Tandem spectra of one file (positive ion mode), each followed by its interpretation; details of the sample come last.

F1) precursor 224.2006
strong (>30%): 224.2003 [C14H26NO+ precursor]
medium (5-30%): 96.0810 [C6H10N+]
weak (<5%): 70.0653 [C4H8N+] 79.0545 [C6H7+] 81.0701 [C6H9+] 84.0807 [C5H10N+] 93.0703 [C7H9+] 95.0856 [C7H11+] 98.0965 [C6H12N+] 105.0697 [C8H9+] 107.0858 [C8H11+] 110.0967 [C7H12N+] 194.1903 [C13H24N+] 206.1903 [C14H24N+] 208.1701 [C13H22NO+] 208.2054 210.1846 [C13H24NO+] 222.1851
Result: The ion is C14H26NO+. Elutes at 6.0 min.

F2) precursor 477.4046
strong (>30%): 477.4046 [C29H53N2O3+ precursor]
medium (5-30%): 443.3629 [C28H47N2O2+] 459.3939 [C29H51N2O2+] 474.4130 475.4224
weak (<5%): 210.1854 [C13H24NO+] 220.2058 [C15H26N+] 222.1853 [C14H24NO+] 226.1798 [C13H24NO2+] 236.2007 [C15H26NO+] 238.1799 [C14H24NO2+] 425.3528 [C28H45N2O+] 441.3837 [C29H49N2O+] 444.3666 448.3785 [C28H50NO3+] 460.3972 461.3736 [C28H49N2O3+] 462.3772
Result: C29H53N2O3+; most likely C29H52N2O3 as [M+H]+. No structure assigned. Elutes at 6.0 min.

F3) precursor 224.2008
strong (>30%): 224.2004 [C14H26NO+ precursor]
weak (<5%): 70.0653 [C4H8N+] 79.0542 [C6H7+] 81.0701 [C6H9+] 84.0811 [C5H10N+] 93.0701 [C7H9+] 95.0855 [C7H11+] 96.0809 [C6H10N+] 98.0963 [C6H12N+] 110.0963 [C7H12N+] 152.1431 [C10H18N+] 166.1588 [C11H20N+] 180.1744 [C12H22N+] 206.1898 [C14H24N+] 208.2058 210.1849 [C13H24NO+] 220.2056 222.1848
Result: The ion is C14H26NO+. Elutes at 6.1 min.

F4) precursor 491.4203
strong (>30%): 491.4196 [C30H55N2O3+ precursor]
medium (5-30%): 473.4089 [C30H53N2O2+]
weak (<5%): 208.2056 [C14H26N+] 210.1847 [C13H24NO+] 212.2006 [C13H26NO+] 220.2055 [C15H26N+] 222.1852 [C14H24NO+] 236.2004 [C15H26NO+] 238.2156 [C15H28NO+] 252.1954 [C15H26NO2+] 455.3981 [C30H51N2O+] 456.4020 457.3781 [C29H49N2O2+] 462.3935 [C29H52NO3+] 474.4122 475.3899 [C29H51N2O3+] 488.4281 489.4363
Result: C30H55N2O3+; most likely C30H54N2O3 as [M+H]+. No structure assigned. Elutes at 6.1 min.

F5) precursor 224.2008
strong (>30%): 224.2004 [C14H26NO+ precursor]
weak (<5%): 70.0656 [C4H8N+] 81.0700 [C6H9+] 84.0811 [C5H10N+] 93.0700 [C7H9+] 95.0857 [C7H11+] 96.0810 [C6H10N+] 98.0968 [C6H12N+] 107.0857 [C8H11+] 110.0966 [C7H12N+] 166.1586 [C11H20N+] 180.1745 [C12H22N+] 194.1902 [C13H24N+] 196.1696 [C12H22NO+] 206.1904 [C14H24N+] 208.2057 210.1849 [C13H24NO+] 222.1852
Result: The ion is C14H26NO+. Elutes at 6.1 min.

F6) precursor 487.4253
strong (>30%): 487.4249 [C31H55N2O2+ precursor]
medium (5-30%): 236.2005 [C15H26NO+]
weak (<5%): 110.0964 [C7H12N+] 210.1849 [C13H24NO+] 212.2007 [C13H26NO+] 222.1852 [C14H24NO+] 224.2010 [C14H26NO+] 234.1854 [C15H24NO+] 238.2157 [C15H28NO+] 248.2004 [C16H26NO+] 250.2159 [C16H28NO+] 252.1956 [C15H26NO2+] 252.2318 [C16H30NO+] 469.4148 [C31H53N2O+] 470.4184 471.4288 473.4088 [C30H53N2O2+] 485.4093
Result: C31H55N2O2+; most likely C31H54N2O2 as [M+H]+. No structure assigned. Elutes at 6.2 min.

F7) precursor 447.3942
strong (>30%): 447.3943 [C28H51N2O2+ precursor]
medium (5-30%): 222.1849 [C14H24NO+] 224.2005 [C14H26NO+] 429.3835 [C28H49N2O+]
weak (<5%): 206.1901 [C14H24N+] 208.1693 [C13H22NO+] 210.1851 [C13H24NO+] 212.2006 [C13H26NO+] 213.2041 220.1692 [C14H22NO+] 223.1884 225.2040 226.2158 [C14H28NO+] 236.2006 [C15H26NO+] 238.2163 [C15H28NO+] 239.2195 430.3866 445.3784
Result: The ion is C28H51N2O2+. Elutes at 6.2 min.

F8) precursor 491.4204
strong (>30%): 447.3938 [C28H51N2O2+] 491.4200 [C30H55N2O3+ precursor]
medium (5-30%): 448.3975 473.4098 [C30H53N2O2+] 488.4285 489.4394
weak (<5%): 222.1854 [C14H24NO+] 224.2003 [C14H26NO+] 236.2008 [C15H26NO+] 238.2159 [C15H28NO+] 250.2168 [C16H28NO+] 252.1960 [C15H26NO2+] 405.3840 [C26H49N2O+] 455.4005 [C30H51N2O+] 457.3782 [C29H49N2O2+] 474.4138 475.3891 [C29H51N2O3+] 489.3687
Result: C30H55N2O3+; most likely C30H54N2O3 as [M+H]+. No structure assigned. Elutes at 6.2 min.

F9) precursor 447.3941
strong (>30%): 447.3946 [C28H51N2O2+ precursor]
medium (5-30%): 212.2006 [C13H26NO+] 222.1849 [C14H24NO+] 224.2005 [C14H26NO+] 238.2163 [C15H28NO+] 429.3833 [C28H49N2O+]
weak (<5%): 206.1902 [C14H24N+] 208.1693 [C13H22NO+] 208.2061 [C14H26N+] 210.1852 [C13H24NO+] 213.2041 220.1694 [C14H22NO+] 223.1884 225.2042 236.2007 [C15H26NO+] 239.2198 430.3867 445.3785
Result: The ion is C28H51N2O2+. Elutes at 6.2 min.

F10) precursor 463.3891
strong (>30%): 445.3781 [C28H49N2O2+] 461.4093 463.3889 [C28H51N2O3+ precursor]
medium (5-30%): 222.1849 [C14H24NO+] 427.3674 [C28H47N2O+] 446.3813
weak (<5%): 96.0808 194.1900 206.1900 [C14H24N+] 210.1851 212.2004 220.2058 224.2003 236.2007 [C15H26NO+] 238.2162 428.3706 443.3983 447.3847
Result: C28H51N2O3+; most likely C28H50N2O3 as [M+H]+. No structure assigned. Likely class: Piperidines. Elutes at 6.3 min.
Candidates for C28H50N2O3 [M+H]+, with the chance of each: xestospongin B, OC12CCCCCCC3CCN4CCCC(CCCCCCC5CCN(CCC1)C2O5)C4O3, p=0.30; hydroxyxestospongin A, OC1CC2CCCCCCC3CCN4CCCC(CCCCCCC5CCN(C1)C2O5)C4O3, p=0.04; none of these, p=0.66

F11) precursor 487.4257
strong (>30%): 487.4249 [C31H55N2O2+ precursor]
medium (5-30%): 236.2009 [C15H26NO+]
weak (<5%): 210.1845 [C13H24NO+] 224.2014 [C14H26NO+] 234.1850 [C15H24NO+] 238.2173 [C15H28NO+] 248.2004 [C16H26NO+] 250.2164 [C16H28NO+] 252.2321 [C16H30NO+] 264.2323 [C17H30NO+] 447.3943 [C28H51N2O2+] 469.4153 [C31H53N2O+] 470.4160 471.3949 [C30H51N2O2+] 471.4280 473.4104 [C30H53N2O2+] 485.3731 485.4094
Result: C31H55N2O2+; most likely C31H54N2O2 as [M+H]+. No structure assigned. Elutes at 6.4 min.

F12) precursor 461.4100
strong (>30%): 461.4098 [C29H53N2O2+ precursor]
medium (5-30%): 445.3784 [C28H49N2O2+]
weak (<5%): 206.1902 [C14H24N+] 210.1852 [C13H24NO+] 212.2007 [C13H26NO+] 222.1852 [C14H24NO+] 223.1885 224.2007 [C14H26NO+] 236.2007 [C15H26NO+] 237.2043 238.1803 [C14H24NO2+] 238.2162 [C15H28NO+] 250.2164 [C16H28NO+] 427.3683 [C28H47N2O+] 443.3993 [C29H51N2O+] 444.4025 446.3821 459.3940
Result: Ion formula probably C29H53N2O2+. Elutes at 6.4 min.

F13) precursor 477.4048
strong (>30%): 459.3941 [C29H51N2O2+] 477.4044 [C29H53N2O3+ precursor]
medium (5-30%): 441.3836 [C29H49N2O+] 460.3978
weak (<5%): 96.0811 190.1589 [C13H20N+] 194.1904 [C13H24N+] 206.1905 [C14H24N+] 212.2011 222.1855 [C14H24NO+] 236.2005 238.2158 379.3108 442.3873 443.3643 461.4007 474.4131 475.4250
Result: C29H53N2O3+; most likely C29H52N2O3 as [M+H]+. No structure assigned. Elutes at 6.4 min.

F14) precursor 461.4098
strong (>30%): 461.4095 [C29H53N2O2+ precursor]
medium (5-30%): 236.2007 [C15H26NO+] 445.3785 [C28H49N2O2+]
weak (<5%): 190.1592 [C13H20N+] 206.1906 [C14H24N+] 210.1852 [C13H24NO+] 212.2007 [C13H26NO+] 222.1849 [C14H24NO+] 224.2007 [C14H26NO+] 238.2163 [C15H28NO+] 250.2162 [C16H28NO+] 252.2316 [C16H30NO+] 379.3102 427.3682 [C28H47N2O+] 443.3992 [C29H51N2O+] 444.4022 446.3811 459.3943
Result: Ion formula probably C29H53N2O2+. Elutes at 6.4 min.

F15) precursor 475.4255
strong (>30%): 475.4251 [C30H55N2O2+ precursor]
medium (5-30%): 236.2006 [C15H26NO+] 459.3938 [C29H51N2O2+]
weak (<5%): 106.0650 [C7H8N+] 190.1592 [C13H20N+] 210.1849 [C13H24NO+] 212.2006 [C13H26NO+] 220.2059 [C15H26N+] 224.2005 [C14H26NO+] 237.2039 238.2160 [C15H28NO+] 252.1958 [C15H26NO2+] 379.3102 441.3834 [C29H49N2O+] 446.3987 [C29H52NO2+] 457.4151 [C30H53N2O+] 460.3977 473.4097
Result: C30H55N2O2+; most likely C30H54N2O2 as [M+H]+. No structure assigned. Elutes at 6.4 min.

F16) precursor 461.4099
strong (>30%): 461.4096 [C29H53N2O2+ precursor]
medium (5-30%): 236.2009 [C15H26NO+]
weak (<5%): 106.0651 [C7H8N+] 120.0809 [C8H10N+] 190.1589 [C13H20N+] 210.1851 [C13H24NO+] 212.2006 [C13H26NO+] 222.1847 [C14H24NO+] 224.2009 [C14H26NO+] 237.2045 238.2164 [C15H28NO+] 250.2163 [C16H28NO+] 379.3103 443.3995 [C29H51N2O+] 444.4027 445.3787 [C28H49N2O2+] 446.3814 459.3947
Result: C29H53N2O2+; most likely C29H52N2O2 as [M+H]+. No structure assigned. Elutes at 6.4 min.

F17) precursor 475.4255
strong (>30%): 475.4254 [C30H55N2O2+ precursor]
medium (5-30%): 236.2009 [C15H26NO+] 459.3943 [C29H51N2O2+]
weak (<5%): 106.0653 [C7H8N+] 190.1587 [C13H20N+] 210.1851 [C13H24NO+] 212.2008 [C13H26NO+] 220.2055 [C15H26N+] 224.2009 [C14H26NO+] 237.2040 238.2165 [C15H28NO+] 379.3099 441.3836 [C29H49N2O+] 446.3994 [C29H52NO2+] 457.4151 [C30H53N2O+] 458.4181 460.3975 473.4101
Result: C30H55N2O2+; most likely C30H54N2O2 as [M+H]+. No structure assigned. Elutes at 6.5 min.

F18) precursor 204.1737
strong (>30%): 92.0496 [C6H6N+] 93.0572 106.0651 [C7H8N+] 148.1120 [C10H14N+] 190.1587 [C13H20N+]
medium (5-30%): 94.0641 [C6H8N+] 107.0709 117.0573 118.0647 [C8H8N+] 120.0807 [C8H10N+] 132.0807 [C9H10N+] 134.0963 [C9H12N+] 162.1277 [C11H16N+] 169.1354 176.1434 [C12H18N+] 191.1618 197.1666 204.1745 [C14H22N+ precursor]
Result: The ion is C14H22N+. Elutes at 6.6 min.

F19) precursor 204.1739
strong (>30%): 92.0496 [C6H6N+] 93.0573 106.0652 [C7H8N+] 148.1120 [C10H14N+] 190.1589 [C13H20N+]
medium (5-30%): 94.0643 [C6H8N+] 107.0710 117.0575 118.0651 [C8H8N+] 120.0807 [C8H10N+] 132.0808 [C9H10N+] 134.0963 [C9H12N+] 162.1277 [C11H16N+] 169.1357 176.1432 [C12H18N+] 191.1624 197.1665 204.1743 [C14H22N+ precursor]
Result: The ion is C14H22N+. Likely class: Pyridines and derivatives. Elutes at 6.6 min.

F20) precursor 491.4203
strong (>30%): 473.4104 [C30H53N2O2+] 491.4207 [C30H55N2O3+ precursor]
medium (5-30%): 92.0497 [C6H6N+] 93.0568 106.0650 [C7H8N+] 120.0808 [C8H10N+] 132.0808 [C9H10N+] 134.0963 [C9H12N+] 148.1122 [C10H14N+] 190.1590 [C13H20N+] 204.1746 [C14H22N+] 295.2166 379.3106 380.3146 393.3248 [C27H41N2+] 455.4000 [C30H51N2O+] 474.4134 489.4408
Result: Ion formula probably C30H55N2O3+. Elutes at 6.7 min.

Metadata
Organism or sample type: Xestospongia (sponge)
Material: frozen sponge tissue
Setting: Solomon Islands
Extract: dichloromethane-methanol (1:1)
Method: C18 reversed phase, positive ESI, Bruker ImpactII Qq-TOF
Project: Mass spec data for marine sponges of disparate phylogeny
Tags: Marine sponge, Natural products
Repository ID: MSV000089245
